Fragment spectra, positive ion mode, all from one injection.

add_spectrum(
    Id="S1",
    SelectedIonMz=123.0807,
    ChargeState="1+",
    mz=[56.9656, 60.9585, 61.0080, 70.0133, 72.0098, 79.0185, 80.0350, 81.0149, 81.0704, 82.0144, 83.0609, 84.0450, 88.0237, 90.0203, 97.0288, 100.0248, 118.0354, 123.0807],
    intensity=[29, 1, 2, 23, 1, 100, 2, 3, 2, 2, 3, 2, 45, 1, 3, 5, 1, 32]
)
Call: Likely formula C8H10O ([M+H]+, ion C8H11O+). (p = 0.98). Retention time: 197 s.
Assigned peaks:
  79.0185 = C5H3O+ loss of C3H8
  123.0807 = C8H11O+ (precursor)

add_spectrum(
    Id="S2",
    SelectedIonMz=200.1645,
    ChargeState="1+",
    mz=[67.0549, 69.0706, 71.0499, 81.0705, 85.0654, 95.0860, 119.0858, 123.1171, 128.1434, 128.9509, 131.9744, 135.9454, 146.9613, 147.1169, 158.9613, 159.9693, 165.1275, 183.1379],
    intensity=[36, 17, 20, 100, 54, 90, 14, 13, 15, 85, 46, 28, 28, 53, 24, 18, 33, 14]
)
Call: Composition C11H22NO2+; not identified further. (p = 0.96). Retention time: 201 s.
Assigned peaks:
  67.0549 = C5H7+
  69.0706 = C5H9+
  71.0499 = C4H7O+
  81.0705 = C6H9+
  85.0654 = C5H9O+
  95.0860 = C7H11+
  119.0858 = C9H11+ loss of C2H11NO2
  123.1171 = C9H15+ loss of C2H7NO2
  147.1169 = C11H15+ loss of 2 H2O + NH3
  165.1275 = C11H17O+ loss of H2O + NH3
  183.1379 = C11H19O2+ loss of NH3

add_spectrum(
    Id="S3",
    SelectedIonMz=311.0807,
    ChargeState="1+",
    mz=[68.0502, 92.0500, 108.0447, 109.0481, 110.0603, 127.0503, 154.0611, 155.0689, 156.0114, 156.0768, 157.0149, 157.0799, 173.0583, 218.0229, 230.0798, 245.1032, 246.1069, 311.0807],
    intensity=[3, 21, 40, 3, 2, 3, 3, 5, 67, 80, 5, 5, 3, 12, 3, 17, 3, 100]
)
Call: [M+H]+, C12H14N4O4S, S(=O)(=O)(Nc1cc(OC)nc(OC)n1)c1ccc(N)cc1, Sulfadimethoxine [level 2] The spectrum does not separate it from Sulfadoxine (COc1ncnc(NS(=O)(=O)c2ccc(N)cc2)c1OC). Retention time: 201 s.
Assigned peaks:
  92.0500 = C6H6N+
  108.0447 = C6H6NO+
  110.0603 = C6H8NO+
  127.0503 = C5H7N2O2+
  154.0611 = C6H8N3O2+
  156.0114 = C6H6NO2S+
  156.0768 = C6H10N3O2+
  218.0229 = C6H8N3O4S+ loss of C6H7N
  245.1032 = C12H13N4O2+ loss of H2O2S
  311.0807 = C12H15N4O4S+ (precursor)

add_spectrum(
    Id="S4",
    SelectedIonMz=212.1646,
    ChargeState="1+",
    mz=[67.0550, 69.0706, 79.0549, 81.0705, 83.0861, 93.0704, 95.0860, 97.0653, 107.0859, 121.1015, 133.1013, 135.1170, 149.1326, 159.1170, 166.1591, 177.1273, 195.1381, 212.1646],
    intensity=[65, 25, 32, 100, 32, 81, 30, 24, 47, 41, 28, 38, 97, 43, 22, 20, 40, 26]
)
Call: Composition C12H22NO2+; not identified further. (p = 1.00). Retention time: 211 s.
Assigned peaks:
  67.0550 = C5H7+
  69.0706 = C5H9+
  79.0549 = C6H7+
  81.0705 = C6H9+
  83.0861 = C6H11+
  93.0704 = C7H9+
  95.0860 = C7H11+
  97.0653 = C6H9O+
  107.0859 = C8H11+
  121.1015 = C9H13+ loss of C3H9NO2
  133.1013 = C10H13+ loss of C2H9NO2
  135.1170 = C10H15+ loss of C2H7NO2
  149.1326 = C11H17+ loss of CH5NO2
  159.1170 = C12H15+ loss of 2 H2O + NH3
  166.1591 = C11H20N+ loss of CH2O2
  177.1273 = C12H17O+ loss of H2O + NH3
  195.1381 = C12H19O2+ loss of NH3
  212.1646 = C12H22NO2+ (precursor)

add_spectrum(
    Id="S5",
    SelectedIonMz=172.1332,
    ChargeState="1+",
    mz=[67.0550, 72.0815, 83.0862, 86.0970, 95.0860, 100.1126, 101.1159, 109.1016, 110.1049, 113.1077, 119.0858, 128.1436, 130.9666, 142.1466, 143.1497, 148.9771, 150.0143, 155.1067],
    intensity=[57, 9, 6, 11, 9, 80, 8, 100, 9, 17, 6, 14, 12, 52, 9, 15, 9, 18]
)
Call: Composition C9H18NO2+; not identified further. (p = 1.00). Retention time: 211 s.
Assigned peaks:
  67.0550 = C5H7+
  83.0862 = C6H11+ loss of C3H7NO2
  95.0860 = C7H11+ loss of C2H7NO2
  109.1016 = C8H13+ loss of CH5NO2
  119.0858 = C9H11+ loss of 2 H2O + NH3
  155.1067 = C9H15O2+ loss of NH3

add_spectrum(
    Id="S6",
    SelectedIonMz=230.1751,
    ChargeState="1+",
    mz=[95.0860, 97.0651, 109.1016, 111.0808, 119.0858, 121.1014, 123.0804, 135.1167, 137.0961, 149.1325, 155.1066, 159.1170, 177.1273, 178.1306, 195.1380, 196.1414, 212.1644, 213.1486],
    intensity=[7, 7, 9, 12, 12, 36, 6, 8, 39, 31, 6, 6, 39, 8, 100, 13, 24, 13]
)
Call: Composition C12H24NO3+; not identified further. (p = 1.00). Retention time: 212 s.
Assigned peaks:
  95.0860 = C7H11+
  97.0651 = C6H9O+
  109.1016 = C8H13+
  111.0808 = C7H11O+
  119.0858 = C9H11+
  121.1014 = C9H13+
  123.0804 = C8H11O+
  135.1167 = C10H15+ loss of C2H9NO3
  137.0961 = C9H13O+ loss of C3H11NO2
  149.1325 = C11H17+ loss of CH7NO3
  155.1066 = C9H15O2+ loss of C3H9NO
  159.1170 = C12H15+ loss of H9NO3
  177.1273 = C12H17O+ loss of 2 H2O + NH3
  195.1380 = C12H19O2+ loss of H2O + NH3
  212.1644 = C12H22NO2+ loss of H2O
  213.1486 = C12H21O3+ loss of NH3

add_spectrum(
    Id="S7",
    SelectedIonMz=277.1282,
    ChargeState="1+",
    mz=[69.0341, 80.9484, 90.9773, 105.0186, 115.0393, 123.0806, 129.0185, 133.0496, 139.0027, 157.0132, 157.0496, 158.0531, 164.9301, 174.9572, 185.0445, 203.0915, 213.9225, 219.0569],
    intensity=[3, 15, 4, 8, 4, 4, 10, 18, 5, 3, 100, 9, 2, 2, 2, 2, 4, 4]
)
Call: [M+H]+ of C12H20O7: Triethyl citrate, CCOC(=O)CC(O)(CC(=O)OCC)C(=O)OCC. Class: Carboxylic acids and derivatives. (p = 0.92). Retention time: 218 s.
Ranked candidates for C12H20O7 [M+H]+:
  0.92 Triethyl citrate, CCOC(=O)CC(O)(CC(=O)OCC)C(=O)OCC
  0.08 none of these
Assigned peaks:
  105.0186 = C3H5O4+
  115.0393 = C5H7O3+
  129.0185 = C5H5O4+
  133.0496 = C5H9O4+
  157.0496 = C7H9O4+

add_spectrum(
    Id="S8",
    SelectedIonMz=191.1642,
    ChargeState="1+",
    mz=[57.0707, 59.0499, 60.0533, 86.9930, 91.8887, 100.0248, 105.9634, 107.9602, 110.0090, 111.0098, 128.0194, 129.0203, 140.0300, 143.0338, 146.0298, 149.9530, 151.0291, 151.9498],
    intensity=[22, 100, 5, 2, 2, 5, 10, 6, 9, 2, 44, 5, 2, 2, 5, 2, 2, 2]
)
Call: Likely formula C10H22O3 ([M+H]+, ion C10H23O3+). Class: Organooxygen compounds. (p = 0.91). Retention time: 219 s.
Ranked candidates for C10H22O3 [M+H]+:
  0.27 1-(1-butoxypropan-2-yloxy)propan-2-ol, CCCCOCC(C)OCC(C)O
  0.05 2-(2-butoxypropoxy)propan-1-ol, CCCCOC(C)COC(C)CO
  0.03 3-(3-butoxypropoxy)propan-1-ol, CCCCOCCCOCCCO (in silico)
  0.03 1-(2-butoxypropoxy)propan-2-ol, CCCCOC(C)COCC(C)O
  0.62 none of these
Assigned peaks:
  57.0707 = C4H9+
  59.0499 = C3H7O+

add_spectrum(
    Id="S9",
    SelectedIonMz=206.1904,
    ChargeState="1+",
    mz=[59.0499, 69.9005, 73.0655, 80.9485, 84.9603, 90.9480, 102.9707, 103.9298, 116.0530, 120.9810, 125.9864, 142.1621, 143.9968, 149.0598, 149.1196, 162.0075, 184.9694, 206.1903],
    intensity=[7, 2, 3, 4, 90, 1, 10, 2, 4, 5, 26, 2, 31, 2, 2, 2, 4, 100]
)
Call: Not annotated. Retention time: 220 s.

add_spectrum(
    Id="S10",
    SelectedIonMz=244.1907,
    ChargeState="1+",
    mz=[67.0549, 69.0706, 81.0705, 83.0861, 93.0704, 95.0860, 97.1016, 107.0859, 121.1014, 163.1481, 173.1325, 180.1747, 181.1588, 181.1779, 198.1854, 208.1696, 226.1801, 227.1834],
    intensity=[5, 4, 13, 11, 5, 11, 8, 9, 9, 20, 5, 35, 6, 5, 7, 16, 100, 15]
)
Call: Likely formula C13H25NO3 ([M+H]+, ion C13H26NO3+). Class: Fatty Acyls. (p = 0.98). Retention time: 227 s.
Ranked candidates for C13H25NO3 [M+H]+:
  0.21 13-amino-13-oxotridecanoic acid, NC(=O)CCCCCCCCCCCC(=O)O (in silico)
  0.79 none of these
Assigned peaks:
  67.0549 = C5H7+
  69.0706 = C5H9+
  81.0705 = C6H9+
  83.0861 = C6H11+
  93.0704 = C7H9+
  95.0860 = C7H11+
  97.1016 = C7H13+
  107.0859 = C8H11+
  121.1014 = C9H13+
  163.1481 = C12H19+ loss of CH7NO3
  173.1325 = C13H17+ loss of H9NO3
  180.1747 = C12H22N+ loss of CH2O2 + H2O
  181.1588 = C12H21O+ loss of CH5NO2
  198.1854 = C12H24NO+ loss of CH2O2
  208.1696 = C13H22NO+ loss of 2 H2O
  226.1801 = C13H24NO2+ loss of H2O

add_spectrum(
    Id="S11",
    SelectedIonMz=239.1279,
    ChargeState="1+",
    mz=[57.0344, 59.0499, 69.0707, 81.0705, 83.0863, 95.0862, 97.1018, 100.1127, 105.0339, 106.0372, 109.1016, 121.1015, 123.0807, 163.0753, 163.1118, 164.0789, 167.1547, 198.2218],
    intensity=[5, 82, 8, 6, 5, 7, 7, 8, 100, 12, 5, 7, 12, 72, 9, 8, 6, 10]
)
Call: Likely formula C13H18O4 ([M+H]+, ion C13H19O4+). (p = 0.93). Retention time: 233 s.
Ranked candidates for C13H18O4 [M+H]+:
  0.14 2-[2-(2-methoxyethoxy)ethoxy]-1-phenylethanone, COCCOCCOCC(=O)c1ccccc1
  0.09 1-(2-hydroxypropoxy)propan-2-yl benzoate, CC(O)COCC(C)OC(=O)c1ccccc1
  0.77 none of these
Assigned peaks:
  57.0344 = C3H5O+
  59.0499 = C3H7O+
  69.0707 = C5H9+
  81.0705 = C6H9+
  83.0863 = C6H11+
  95.0862 = C7H11+
  97.1018 = C7H13+
  105.0339 = C7H5O+
  109.1016 = C8H13+
  121.1015 = C9H13+
  123.0807 = C8H11O+
  163.0753 = C10H11O2+ loss of C3H8O2
  163.1118 = C11H15O+ loss of C2H4O3

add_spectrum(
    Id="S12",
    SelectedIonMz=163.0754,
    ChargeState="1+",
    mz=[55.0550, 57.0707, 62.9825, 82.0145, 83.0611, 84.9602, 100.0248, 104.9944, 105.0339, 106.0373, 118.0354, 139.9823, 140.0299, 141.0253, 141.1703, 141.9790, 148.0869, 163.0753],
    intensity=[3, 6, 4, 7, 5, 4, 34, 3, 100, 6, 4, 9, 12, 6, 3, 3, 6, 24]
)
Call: Composition C10H11O2+; not identified further. May be an in-source fragment. (p = 0.98). Retention time: 233 s.
Assigned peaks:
  105.0339 = C7H5O+ loss of C3H6O
  163.0753 = C10H11O2+ (precursor)

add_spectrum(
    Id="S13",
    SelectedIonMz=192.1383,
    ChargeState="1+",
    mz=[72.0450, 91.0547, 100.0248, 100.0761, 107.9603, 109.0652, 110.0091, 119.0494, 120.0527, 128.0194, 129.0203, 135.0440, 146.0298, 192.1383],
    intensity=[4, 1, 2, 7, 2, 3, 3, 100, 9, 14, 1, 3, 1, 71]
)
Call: Composition C12H18NO+; not identified further. Class: Benzene and substituted derivatives. (p = 1.00). Retention time: 237 s.
Assigned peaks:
  100.0761 = C5H10NO+ loss of C7H8
  119.0494 = C8H7O+ loss of C4H11N
  192.1383 = C12H18NO+ (precursor)

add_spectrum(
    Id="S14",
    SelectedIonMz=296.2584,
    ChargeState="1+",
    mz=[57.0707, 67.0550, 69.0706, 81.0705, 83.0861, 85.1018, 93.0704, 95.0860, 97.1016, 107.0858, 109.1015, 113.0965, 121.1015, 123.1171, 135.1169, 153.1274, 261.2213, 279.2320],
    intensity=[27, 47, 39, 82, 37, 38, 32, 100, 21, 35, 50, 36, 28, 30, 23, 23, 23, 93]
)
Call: Composition C18H34NO2+; not identified further. (p = 1.00). Retention time: 244 s.
Assigned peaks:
  57.0707 = C4H9+
  67.0550 = C5H7+
  69.0706 = C5H9+
  81.0705 = C6H9+
  83.0861 = C6H11+
  85.1018 = C6H13+
  93.0704 = C7H9+
  95.0860 = C7H11+
  97.1016 = C7H13+
  107.0858 = C8H11+
  109.1015 = C8H13+
  113.0965 = C7H13O+
  121.1015 = C9H13+
  123.1171 = C9H15+
  135.1169 = C10H15+
  153.1274 = C10H17O+
  261.2213 = C18H29O+ loss of H2O + NH3
  279.2320 = C18H31O2+ loss of NH3

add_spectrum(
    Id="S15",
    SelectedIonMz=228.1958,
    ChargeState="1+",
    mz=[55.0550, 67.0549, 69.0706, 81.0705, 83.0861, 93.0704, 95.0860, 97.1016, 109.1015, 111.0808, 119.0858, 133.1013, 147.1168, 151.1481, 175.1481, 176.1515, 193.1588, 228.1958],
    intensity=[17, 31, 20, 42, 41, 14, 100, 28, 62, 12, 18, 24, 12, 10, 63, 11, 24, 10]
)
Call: Composition C13H26NO2+; not identified further. (p = 1.00). Retention time: 248 s.
Assigned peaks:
  55.0550 = C4H7+
  67.0549 = C5H7+
  69.0706 = C5H9+
  81.0705 = C6H9+
  83.0861 = C6H11+
  93.0704 = C7H9+
  95.0860 = C7H11+
  97.1016 = C7H13+
  109.1015 = C8H13+
  111.0808 = C7H11O+
  119.0858 = C9H11+
  133.1013 = C10H13+ loss of C3H13NO2
  147.1168 = C11H15+ loss of C2H11NO2
  151.1481 = C11H19+ loss of C2H7NO2
  175.1481 = C13H19+ loss of 2 H2O + NH3
  193.1588 = C13H21O+ loss of H2O + NH3
  228.1958 = C13H26NO2+ (precursor)

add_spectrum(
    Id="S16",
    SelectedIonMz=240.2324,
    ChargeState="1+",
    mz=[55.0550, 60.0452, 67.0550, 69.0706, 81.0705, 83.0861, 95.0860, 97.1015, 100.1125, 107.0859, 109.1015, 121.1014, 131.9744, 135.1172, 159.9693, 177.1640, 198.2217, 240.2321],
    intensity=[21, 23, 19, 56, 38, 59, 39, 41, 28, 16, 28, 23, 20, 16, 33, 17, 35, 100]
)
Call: Composition C15H30NO+; not identified further. (p = 0.98). Retention time: 252 s.
Assigned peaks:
  55.0550 = C4H7+
  60.0452 = C2H6NO+
  67.0550 = C5H7+
  69.0706 = C5H9+
  81.0705 = C6H9+
  83.0861 = C6H11+
  95.0860 = C7H11+
  97.1015 = C7H13+
  100.1125 = C6H14N+
  107.0859 = C8H11+
  109.1015 = C8H13+
  121.1014 = C9H13+
  177.1640 = C13H21+ loss of C2H9NO
  198.2217 = C13H28N+ loss of C2H2O
  240.2321 = C15H30NO+ (precursor)

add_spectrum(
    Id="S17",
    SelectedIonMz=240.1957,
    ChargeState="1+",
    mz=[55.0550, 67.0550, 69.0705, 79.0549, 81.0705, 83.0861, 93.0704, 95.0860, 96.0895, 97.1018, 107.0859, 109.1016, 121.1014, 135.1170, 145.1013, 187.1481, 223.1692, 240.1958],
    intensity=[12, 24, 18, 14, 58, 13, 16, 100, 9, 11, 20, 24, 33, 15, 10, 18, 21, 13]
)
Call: Composition C14H26NO2+; not identified further. (p = 0.99). Retention time: 254 s.
Assigned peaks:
  55.0550 = C4H7+
  67.0550 = C5H7+
  69.0705 = C5H9+
  79.0549 = C6H7+
  81.0705 = C6H9+
  83.0861 = C6H11+
  93.0704 = C7H9+
  95.0860 = C7H11+
  97.1018 = C7H13+
  107.0859 = C8H11+
  109.1016 = C8H13+
  121.1014 = C9H13+
  135.1170 = C10H15+
  145.1013 = C11H13+ loss of C3H13NO2
  187.1481 = C14H19+ loss of 2 H2O + NH3
  223.1692 = C14H23O2+ loss of NH3
  240.1958 = C14H26NO2+ (precursor)

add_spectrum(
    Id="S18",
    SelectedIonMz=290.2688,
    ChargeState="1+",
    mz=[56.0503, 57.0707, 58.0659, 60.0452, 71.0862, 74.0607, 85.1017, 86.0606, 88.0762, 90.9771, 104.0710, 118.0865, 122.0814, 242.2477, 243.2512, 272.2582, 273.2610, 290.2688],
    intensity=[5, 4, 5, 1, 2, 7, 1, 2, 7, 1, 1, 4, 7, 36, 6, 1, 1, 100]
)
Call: Likely formula C16H35NO3 ([M+H]+, ion C16H36NO3+). (p = 0.90). Retention time: 258 s.
Ranked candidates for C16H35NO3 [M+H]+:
  0.49 N,N-bis(2-hydroxyethyl)dodecan-1-amine oxide, CCCCCCCCCCCC[N+]([O-])(CCO)CCO
  0.51 none of these
Assigned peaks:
  56.0503 = C3H6N+
  57.0707 = C4H9+
  58.0659 = C3H8N+
  71.0862 = C5H11+
  74.0607 = C3H8NO+
  86.0606 = C4H8NO+
  88.0762 = C4H10NO+
  118.0865 = C5H12NO2+
  122.0814 = C4H12NO3+
  242.2477 = C15H32NO+ loss of CH4O2
  290.2688 = C16H36NO3+ (precursor)

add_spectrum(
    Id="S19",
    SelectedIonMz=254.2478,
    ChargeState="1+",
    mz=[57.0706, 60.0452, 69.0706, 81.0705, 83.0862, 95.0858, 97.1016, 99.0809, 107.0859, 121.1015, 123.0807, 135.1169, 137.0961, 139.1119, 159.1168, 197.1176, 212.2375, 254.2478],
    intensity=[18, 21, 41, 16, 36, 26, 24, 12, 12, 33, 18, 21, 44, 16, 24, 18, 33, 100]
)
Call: Composition C16H32NO+; not identified further. (p = 0.99). Retention time: 265 s.
Assigned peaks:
  57.0706 = C4H9+
  60.0452 = C2H6NO+
  69.0706 = C5H9+
  81.0705 = C6H9+
  83.0862 = C6H11+
  95.0858 = C7H11+
  97.1016 = C7H13+
  99.0809 = C6H11O+
  107.0859 = C8H11+
  121.1015 = C9H13+
  123.0807 = C8H11O+
  135.1169 = C10H15+
  137.0961 = C9H13O+
  139.1119 = C9H15O+
  212.2375 = C14H30N+ loss of C2H2O
  254.2478 = C16H32NO+ (precursor)

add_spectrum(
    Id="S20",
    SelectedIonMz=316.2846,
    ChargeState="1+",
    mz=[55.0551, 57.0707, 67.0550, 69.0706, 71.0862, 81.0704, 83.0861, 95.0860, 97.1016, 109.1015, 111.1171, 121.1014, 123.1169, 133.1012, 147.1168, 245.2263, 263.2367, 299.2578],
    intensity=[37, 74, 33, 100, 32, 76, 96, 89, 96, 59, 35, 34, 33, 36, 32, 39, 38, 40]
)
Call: Composition C18H38NO3+; not identified further. (p = 1.00). Retention time: 273 s.
Assigned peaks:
  55.0551 = C4H7+
  57.0707 = C4H9+
  67.0550 = C5H7+
  69.0706 = C5H9+
  71.0862 = C5H11+
  81.0704 = C6H9+
  83.0861 = C6H11+
  95.0860 = C7H11+
  97.1016 = C7H13+
  109.1015 = C8H13+
  111.1171 = C8H15+
  121.1014 = C9H13+
  123.1169 = C9H15+
  133.1012 = C10H13+
  147.1168 = C11H15+
  245.2263 = C18H29+ loss of H9NO3

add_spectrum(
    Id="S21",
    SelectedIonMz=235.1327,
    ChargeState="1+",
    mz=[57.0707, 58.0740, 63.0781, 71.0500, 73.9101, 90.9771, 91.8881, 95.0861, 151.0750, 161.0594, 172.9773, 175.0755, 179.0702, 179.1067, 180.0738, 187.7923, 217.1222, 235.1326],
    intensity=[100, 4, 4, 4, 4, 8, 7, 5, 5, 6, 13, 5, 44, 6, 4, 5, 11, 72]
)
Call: Likely formula C14H18O3 ([M+H]+, ion C14H19O3+). (p = 0.95). Retention time: 279 s.
Ranked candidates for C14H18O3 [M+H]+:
  0.09 7-tert-butyl-5,8-dihydroxy-3,4-dihydro-2H-naphthalen-1-one, CC(C)(C)c1cc(O)c2c(c1O)C(=O)CCC2
  0.04 1-(3-acetyl-5-tert-butyl-2-hydroxyphenyl)ethanone, CC(=O)c1cc(C(C)(C)C)cc(C(C)=O)c1O
  0.04 CC(C)(C)c1cc(C(=O)O)c(O)c2c1CCC2
  0.83 none of these
Assigned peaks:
  57.0707 = C4H9+
  95.0861 = C7H11+
  151.0750 = C9H11O2+ loss of C5H8O
  161.0594 = C10H9O2+ loss of C4H10O
  175.0755 = C11H11O2+ loss of C3H8O
  179.0702 = C10H11O3+ loss of C4H8
  179.1067 = C11H15O2+ loss of C3H4O
  217.1222 = C14H17O2+ loss of H2O
  235.1326 = C14H19O3+ (precursor)

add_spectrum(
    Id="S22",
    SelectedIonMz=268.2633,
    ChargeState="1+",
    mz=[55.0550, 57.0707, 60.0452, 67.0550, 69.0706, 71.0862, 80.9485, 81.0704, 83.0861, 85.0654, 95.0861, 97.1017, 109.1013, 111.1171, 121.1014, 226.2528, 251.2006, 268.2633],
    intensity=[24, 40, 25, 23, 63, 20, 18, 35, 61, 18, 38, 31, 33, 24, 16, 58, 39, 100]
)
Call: Composition C17H34NO+; not identified further. (p = 0.99). Retention time: 280 s.
Assigned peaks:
  55.0550 = C4H7+
  57.0707 = C4H9+
  60.0452 = C2H6NO+
  67.0550 = C5H7+
  69.0706 = C5H9+
  71.0862 = C5H11+
  81.0704 = C6H9+
  83.0861 = C6H11+
  85.0654 = C5H9O+
  95.0861 = C7H11+
  97.1017 = C7H13+
  109.1013 = C8H13+
  111.1171 = C8H15+
  121.1014 = C9H13+
  226.2528 = C15H32N+ loss of C2H2O
  268.2633 = C17H34NO+ (precursor)

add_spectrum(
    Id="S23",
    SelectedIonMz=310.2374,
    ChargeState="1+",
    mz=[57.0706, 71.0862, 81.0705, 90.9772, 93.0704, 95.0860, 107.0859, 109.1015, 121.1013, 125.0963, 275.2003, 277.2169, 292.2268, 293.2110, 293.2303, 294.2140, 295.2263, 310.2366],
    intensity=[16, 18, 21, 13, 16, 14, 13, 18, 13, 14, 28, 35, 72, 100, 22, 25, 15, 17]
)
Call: Composition C18H32NO3+; not identified further. (p = 0.99). Retention time: 281 s.
Assigned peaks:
  57.0706 = C4H9+
  71.0862 = C5H11+
  81.0705 = C6H9+
  93.0704 = C7H9+
  95.0860 = C7H11+
  107.0859 = C8H11+
  109.1015 = C8H13+
  121.1013 = C9H13+
  125.0963 = C8H13O+
  293.2110 = C18H29O3+ loss of NH3
  310.2366 = C18H32NO3+ (precursor)

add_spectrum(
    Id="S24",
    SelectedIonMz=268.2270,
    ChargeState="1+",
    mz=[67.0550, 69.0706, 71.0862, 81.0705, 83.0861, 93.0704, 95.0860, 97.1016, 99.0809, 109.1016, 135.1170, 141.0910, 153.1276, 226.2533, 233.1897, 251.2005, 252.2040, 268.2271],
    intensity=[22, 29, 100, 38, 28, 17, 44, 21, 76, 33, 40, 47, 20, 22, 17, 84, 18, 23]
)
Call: Composition C16H30NO2+; not identified further. (p = 0.96). Retention time: 282 s.
Assigned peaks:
  67.0550 = C5H7+
  69.0706 = C5H9+
  71.0862 = C5H11+
  81.0705 = C6H9+
  83.0861 = C6H11+
  93.0704 = C7H9+
  95.0860 = C7H11+
  97.1016 = C7H13+
  99.0809 = C6H11O+
  109.1016 = C8H13+
  135.1170 = C10H15+
  141.0910 = C8H13O2+
  153.1276 = C10H17O+
  233.1897 = C16H25O+ loss of H2O + NH3
  251.2005 = C16H27O2+ loss of NH3
  268.2271 = C16H30NO2+ (precursor)

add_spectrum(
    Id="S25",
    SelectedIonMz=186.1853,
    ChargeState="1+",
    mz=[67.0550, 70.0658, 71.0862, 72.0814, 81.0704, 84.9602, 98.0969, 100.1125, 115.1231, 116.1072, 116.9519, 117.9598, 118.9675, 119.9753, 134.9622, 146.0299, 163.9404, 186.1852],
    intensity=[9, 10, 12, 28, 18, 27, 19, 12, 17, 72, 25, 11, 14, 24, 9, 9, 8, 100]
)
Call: Composition C11H24NO+; not identified further. (p = 0.96). Retention time: 291 s.
Assigned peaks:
  67.0550 = C5H7+
  70.0658 = C4H8N+
  71.0862 = C5H11+
  72.0814 = C4H10N+
  81.0704 = C6H9+
  98.0969 = C6H12N+ loss of C5H12O
  100.1125 = C6H14N+ loss of C5H10O
  116.1072 = C6H14NO+ loss of C5H10
  186.1852 = C11H24NO+ (precursor)

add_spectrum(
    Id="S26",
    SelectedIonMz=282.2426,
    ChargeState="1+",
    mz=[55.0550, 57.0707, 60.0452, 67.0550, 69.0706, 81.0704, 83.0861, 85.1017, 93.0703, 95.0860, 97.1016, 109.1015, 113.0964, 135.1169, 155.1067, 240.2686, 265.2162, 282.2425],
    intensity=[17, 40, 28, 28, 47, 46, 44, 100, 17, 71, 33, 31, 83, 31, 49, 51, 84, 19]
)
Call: Composition C17H32NO2+; not identified further. (p = 0.97). Retention time: 300 s.
Assigned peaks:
  55.0550 = C4H7+
  57.0707 = C4H9+
  60.0452 = C2H6NO+
  67.0550 = C5H7+
  69.0706 = C5H9+
  81.0704 = C6H9+
  83.0861 = C6H11+
  85.1017 = C6H13+
  93.0703 = C7H9+
  95.0860 = C7H11+
  97.1016 = C7H13+
  109.1015 = C8H13+
  113.0964 = C7H13O+
  135.1169 = C10H15+
  155.1067 = C9H15O2+
  265.2162 = C17H29O2+ loss of NH3
  282.2425 = C17H32NO2+ (precursor)

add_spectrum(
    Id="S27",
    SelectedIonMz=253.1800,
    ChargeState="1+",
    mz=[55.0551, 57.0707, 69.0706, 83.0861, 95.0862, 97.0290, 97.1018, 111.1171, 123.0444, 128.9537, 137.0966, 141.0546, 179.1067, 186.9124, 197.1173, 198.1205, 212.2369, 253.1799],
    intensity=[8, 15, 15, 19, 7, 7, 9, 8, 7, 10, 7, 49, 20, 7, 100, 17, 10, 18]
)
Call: Likely formula C15H24O3 ([M+H]+, ion C15H25O3+). (p = 0.93). Retention time: 301 s.
Assigned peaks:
  55.0551 = C4H7+
  57.0707 = C4H9+
  69.0706 = C5H9+
  83.0861 = C6H11+
  95.0862 = C7H11+
  97.0290 = C5H5O2+
  97.1018 = C7H13+
  111.1171 = C8H15+
  123.0444 = C7H7O2+
  137.0966 = C9H13O+
  141.0546 = C7H9O3+
  179.1067 = C11H15O2+ loss of C4H10O
  197.1173 = C11H17O3+ loss of C4H8
  253.1799 = C15H25O3+ (precursor)

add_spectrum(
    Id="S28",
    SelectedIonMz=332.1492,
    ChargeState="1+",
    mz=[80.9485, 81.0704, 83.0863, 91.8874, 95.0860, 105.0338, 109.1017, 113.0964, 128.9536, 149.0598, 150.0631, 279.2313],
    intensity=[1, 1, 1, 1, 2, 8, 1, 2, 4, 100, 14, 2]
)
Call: [M+NH4]+ of C18H18O5: Diethylene glycol dibenzoate, O=C(OCCOCCOC(=O)c1ccccc1)c1ccccc1. (p = 0.97). Retention time: 302 s.
Ranked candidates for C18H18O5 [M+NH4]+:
  0.97 Diethylene glycol dibenzoate, O=C(OCCOCCOC(=O)c1ccccc1)c1ccccc1
  0.03 none of these
Assigned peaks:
  105.0338 = C7H5O+ benzoyl
  149.0598 = C9H9O2+ (*CCOC(=O)c1ccccc1)

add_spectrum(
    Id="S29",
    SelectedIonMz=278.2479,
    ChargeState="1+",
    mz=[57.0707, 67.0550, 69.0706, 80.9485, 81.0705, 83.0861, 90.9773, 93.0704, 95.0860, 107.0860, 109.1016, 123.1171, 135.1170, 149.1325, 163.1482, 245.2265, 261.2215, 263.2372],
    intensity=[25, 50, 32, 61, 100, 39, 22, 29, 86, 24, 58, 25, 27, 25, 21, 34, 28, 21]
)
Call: Composition C18H32NO+; not identified further. (p = 0.96). Retention time: 302 s.
Assigned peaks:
  57.0707 = C4H9+
  67.0550 = C5H7+
  69.0706 = C5H9+
  81.0705 = C6H9+
  83.0861 = C6H11+
  93.0704 = C7H9+
  95.0860 = C7H11+
  107.0860 = C8H11+
  109.1016 = C8H13+
  123.1171 = C9H15+
  135.1170 = C10H15+
  149.1325 = C11H17+
  163.1482 = C12H19+
  261.2215 = C18H29O+ loss of NH3

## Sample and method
Instrument: Q Exactive
Study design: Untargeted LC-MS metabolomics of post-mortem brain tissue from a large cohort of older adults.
Sample: run type: blank
Title: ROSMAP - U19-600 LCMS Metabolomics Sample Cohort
Keywords: brain
Repository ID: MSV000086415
